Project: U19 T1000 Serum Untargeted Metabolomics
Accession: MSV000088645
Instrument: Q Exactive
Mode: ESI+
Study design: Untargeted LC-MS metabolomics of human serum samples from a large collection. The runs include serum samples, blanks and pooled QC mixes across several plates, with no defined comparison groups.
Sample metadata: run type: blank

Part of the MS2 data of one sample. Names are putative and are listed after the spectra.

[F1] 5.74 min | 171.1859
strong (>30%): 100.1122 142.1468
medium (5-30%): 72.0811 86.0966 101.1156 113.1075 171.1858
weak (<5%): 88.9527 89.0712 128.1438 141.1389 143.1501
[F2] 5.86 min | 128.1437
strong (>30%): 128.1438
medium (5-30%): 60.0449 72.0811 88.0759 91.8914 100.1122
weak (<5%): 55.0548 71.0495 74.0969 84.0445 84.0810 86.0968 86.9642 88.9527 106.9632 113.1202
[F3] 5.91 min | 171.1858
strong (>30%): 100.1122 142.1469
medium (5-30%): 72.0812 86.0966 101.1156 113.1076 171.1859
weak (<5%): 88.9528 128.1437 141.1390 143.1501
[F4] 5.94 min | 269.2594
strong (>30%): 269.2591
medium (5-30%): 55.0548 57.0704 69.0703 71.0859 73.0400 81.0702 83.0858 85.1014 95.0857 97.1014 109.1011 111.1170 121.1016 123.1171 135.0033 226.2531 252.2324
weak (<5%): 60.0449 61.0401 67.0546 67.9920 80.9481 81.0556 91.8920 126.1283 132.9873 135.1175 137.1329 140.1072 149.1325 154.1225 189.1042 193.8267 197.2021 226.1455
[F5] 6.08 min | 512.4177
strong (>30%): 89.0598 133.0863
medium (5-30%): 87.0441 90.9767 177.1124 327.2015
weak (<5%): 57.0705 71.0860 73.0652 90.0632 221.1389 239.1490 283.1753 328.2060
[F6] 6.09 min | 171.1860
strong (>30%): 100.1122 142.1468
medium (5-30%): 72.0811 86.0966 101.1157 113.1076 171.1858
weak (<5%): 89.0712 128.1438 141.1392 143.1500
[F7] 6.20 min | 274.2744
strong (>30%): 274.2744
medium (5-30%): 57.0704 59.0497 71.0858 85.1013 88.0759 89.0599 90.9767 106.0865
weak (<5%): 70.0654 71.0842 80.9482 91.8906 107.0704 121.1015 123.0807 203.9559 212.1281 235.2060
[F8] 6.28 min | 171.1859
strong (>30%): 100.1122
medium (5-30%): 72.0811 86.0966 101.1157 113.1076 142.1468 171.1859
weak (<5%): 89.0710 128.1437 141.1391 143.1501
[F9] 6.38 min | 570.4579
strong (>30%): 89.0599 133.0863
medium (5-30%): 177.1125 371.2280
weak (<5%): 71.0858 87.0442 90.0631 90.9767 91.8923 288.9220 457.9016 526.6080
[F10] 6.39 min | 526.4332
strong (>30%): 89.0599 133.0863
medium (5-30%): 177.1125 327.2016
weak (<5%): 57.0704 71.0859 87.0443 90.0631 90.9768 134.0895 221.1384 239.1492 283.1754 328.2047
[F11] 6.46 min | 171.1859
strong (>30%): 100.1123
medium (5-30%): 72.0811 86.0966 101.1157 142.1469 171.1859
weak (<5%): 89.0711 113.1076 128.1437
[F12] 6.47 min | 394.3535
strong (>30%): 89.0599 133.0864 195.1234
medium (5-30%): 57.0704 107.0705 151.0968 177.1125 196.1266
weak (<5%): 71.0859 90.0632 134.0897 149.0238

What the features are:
F1 (171.1859): Ion C10H23N2+, likely [M+H]+ of C10H22N2; structure open.
Structure candidates for C10H22N2 [M+H]+, most likely first: 0.17 N,N,N',N'-tetraethylethene-1,2-diamine, CCN(C=CN(CC)CC)CC; 0.83 none of these
Peak formulas, by exact mass: 72.0811 C4H10N+ (C6H13N lost); 86.0966 C5H12N+ (C5H11N lost); 100.1122 C6H14N+ (C4H9N lost); 113.1075 C6H13N2+ (C4H10 lost); 171.1858 C10H23N2+ precursor
F2 (128.1437): Ion C8H18N+, likely [M+H]+ of C8H17N; structure open. Confidence 0.92.
Structure candidates for C8H17N [M+H]+, most likely first: 0.12 N-butylbutan-1-imine, CCCC=NCCCC; 0.11 6-methylhept-5-en-1-amine, CC(C)=CCCCCN; 0.06 3-methylhept-3-en-1-amine, CCCC=C(C)CCN; 0.71 none of these
Peak formulas, by exact mass: 55.0548 C4H7+ (C4H11N lost); 72.0811 C4H10N+ (C4H8 lost); 74.0969 C4H12N+ (C4H6 lost); 84.0810 C5H10N+ (C3H8 lost); 86.0968 C5H12N+ (C3H6 lost); 100.1122 C6H14N+ (C2H4 lost); 128.1438 C8H18N+ precursor
F3 (171.1858): Ion C10H23N2+, likely [M+H]+ of C10H22N2; structure open. Confidence 0.88.
Structure candidates for C10H22N2 [M+H]+, most likely first: 0.17 N,N,N',N'-tetraethylethene-1,2-diamine, CCN(C=CN(CC)CC)CC; 0.83 none of these
Peak formulas, by exact mass: 72.0812 C4H10N+ (C6H13N lost); 86.0966 C5H12N+ (C5H11N lost); 100.1122 C6H14N+ (C4H9N lost); 113.1076 C6H13N2+ (C4H10 lost); 171.1859 C10H23N2+ precursor
F4 (269.2594): Ion C16H33N2O+, likely [M+H]+ of C16H32N2O; structure open. Confidence 0.77.
Peak formulas, by exact mass: 55.0548 C4H7+; 57.0704 C4H9+; 60.0449 C2H6NO+; 67.0546 C5H7+; 69.0703 C5H9+; 71.0859 C5H11+ (C11H22N2O lost); 73.0400 C2H5N2O+ (C14H28 lost); 81.0702 C6H9+ (C10H24N2O lost); 83.0858 C6H11+ (C10H22N2O lost); 85.1014 C6H13+ (C10H20N2O lost); 95.0857 C7H11+ (C9H22N2O lost); 97.1014 C7H13+ (C9H20N2O lost); 109.1011 C8H13+ (C8H20N2O lost); 111.1170 C8H15+ (C8H18N2O lost); 121.1016 C9H13+ (C7H20N2O lost); 123.1171 C9H15+ (C7H18N2O lost); 126.1283 C8H16N+ (C8H17NO lost); 135.1175 C10H15+ (C6H18N2O lost); 137.1329 C10H17+ (C6H16N2O lost); 140.1072 C8H14NO+ (C8H19N lost); 154.1225 C9H16NO+ (C7H17N lost); 197.2021 C12H25N2+ (C4H8O lost); 226.2531 C15H32N+ (HNCO lost); 252.2324 C16H30NO+ (NH3 lost); 269.2591 C16H33N2O+ precursor
F5 (512.4177): Ion C26H58NO8+, likely [M+NH4]+ of C26H54O8; structure open. Likely class: Organooxygen compounds.
Structure candidates for C26H54O8 [M+NH4]+, most likely first: 0.30 Dodecylheptaglycol, CCCCCCCCCCCCOCCOCCOCCOCCOCCOCCOCCO; 0.05 CCCCCCCCCCC(C)OCCOCCOCCOCCOCCOCCOCCO (in silico); 0.65 none of these
Peak formulas, by exact mass: 87.0441 C4H7O2+; 89.0598 C4H9O2+; 133.0863 C6H13O3+; 177.1124 C8H17O4+; 283.1753 C12H27O7+; 327.2015 C14H31O8+ (C12H27N lost)
F6 (171.1860): Ion C10H23N2+, likely [M+H]+ of C10H22N2; structure open. Confidence 0.88.
Structure candidates for C10H22N2 [M+H]+, most likely first: 0.17 N,N,N',N'-tetraethylethene-1,2-diamine, CCN(C=CN(CC)CC)CC; 0.83 none of these
Peak formulas, by exact mass: 72.0811 C4H10N+ (C6H13N lost); 86.0966 C5H12N+ (C5H11N lost); 100.1122 C6H14N+ (C4H9N lost); 113.1076 C6H13N2+ (C4H10 lost); 171.1858 C10H23N2+ precursor
F7 (274.2744): The ion is C16H36NO2+. Confidence 1.00.
Peak formulas, by exact mass: 57.0704 C4H9+; 59.0497 C3H7O+; 70.0654 C4H8N+; 71.0858 C5H11+; 85.1013 C6H13+ (C10H23NO2 lost); 88.0759 C4H10NO+ (C12H26O lost); 106.0865 C4H12NO2+ (C12H24 lost); 121.1015 C9H13+ (C7H23NO2 lost); 274.2744 C16H36NO2+ precursor
F8 (171.1859): Ion C10H23N2+, likely [M+H]+ of C10H22N2; structure open.
Structure candidates for C10H22N2 [M+H]+, most likely first: 0.17 N,N,N',N'-tetraethylethene-1,2-diamine, CCN(C=CN(CC)CC)CC; 0.83 none of these
Peak formulas, by exact mass: 72.0811 C4H10N+ (C6H13N lost); 86.0966 C5H12N+ (C5H11N lost); 100.1122 C6H14N+ (C4H9N lost); 113.1076 C6H13N2+ (C4H10 lost); 171.1859 C10H23N2+ precursor
F9 (570.4579): Ion C29H64NO9+, likely [M+NH4]+ of C29H60O9; structure open. Confidence 0.95.
Structure candidates for C29H60O9 [M+NH4]+, most likely first: 0.26 CCCCCCCCCCCC(C)OCCOCCOCCOCCOCCOCCOCCOCCO; 0.14 CCCCCCCCCCCCCOCCOCCOCCOCCOCCOCCOCCOCCO; 0.04 CCCCCCCCCCC(CC)OCCOCCOCCOCCOCCOCCOCCOCCO (in silico); 0.03 CCCCCCC(CCCCCC)OCCOCCOCCOCCOCCOCCOCCOCCO (in silico); 0.53 none of these
Peak formulas, by exact mass: 89.0599 C4H9O2+; 133.0863 C6H13O3+; 177.1125 C8H17O4+; 371.2280 C16H35O9+ (C13H29N lost)
F10 (526.4332): Ion C27H60NO8+, likely [M+NH4]+ of C27H56O8; structure open. Likely class: Organooxygen compounds. Confidence 0.98.
Structure candidates for C27H56O8 [M+NH4]+, most likely first: 0.19 CCCCCCCCCCCCCOCCOCCOCCOCCOCCOCCOCCO; 0.10 CCCCCCCCCCCC(C)OCCOCCOCCOCCOCCOCCOCCO (in silico); 0.71 none of these
Peak formulas, by exact mass: 327.2016 C14H31O8+ (C13H29N lost)
F11 (171.1859): Ion C10H23N2+, likely [M+H]+ of C10H22N2; structure open.
Structure candidates for C10H22N2 [M+H]+, most likely first: 0.17 N,N,N',N'-tetraethylethene-1,2-diamine, CCN(C=CN(CC)CC)CC; 0.83 none of these
Peak formulas, by exact mass: 72.0811 C4H10N+ (C6H13N lost); 86.0966 C5H12N+ (C5H11N lost); 100.1123 C6H14N+ (C4H9N lost); 128.1437 C8H18N+ (C2H5N lost); 171.1859 C10H23N2+ precursor
F12 (394.3535): Ion C21H48NO5+, likely [M+NH4]+ of C21H44O5; structure open. Likely class: Organooxygen compounds.
Structure candidates for C21H44O5 [M+NH4]+, most likely first: 0.13 2-[2-[2-(2-tridecoxyethoxy)ethoxy]ethoxy]ethanol, CCCCCCCCCCCCCOCCOCCOCCOCCO; 0.06 2-[2-[2-(2-tridecan-7-yloxyethoxy)ethoxy]ethoxy]ethanol, CCCCCCC(CCCCCC)OCCOCCOCCOCCO; 0.04 CCCCCCCCCCCC(C)OCCOCCOCCOCCO (in silico); 0.77 none of these
Peak formulas, by exact mass: 57.0704 C4H9+; 71.0859 C5H11+; 107.0705 C4H11O3+; 151.0968 C6H15O4+; 195.1234 C8H19O5+ (C13H29N lost)
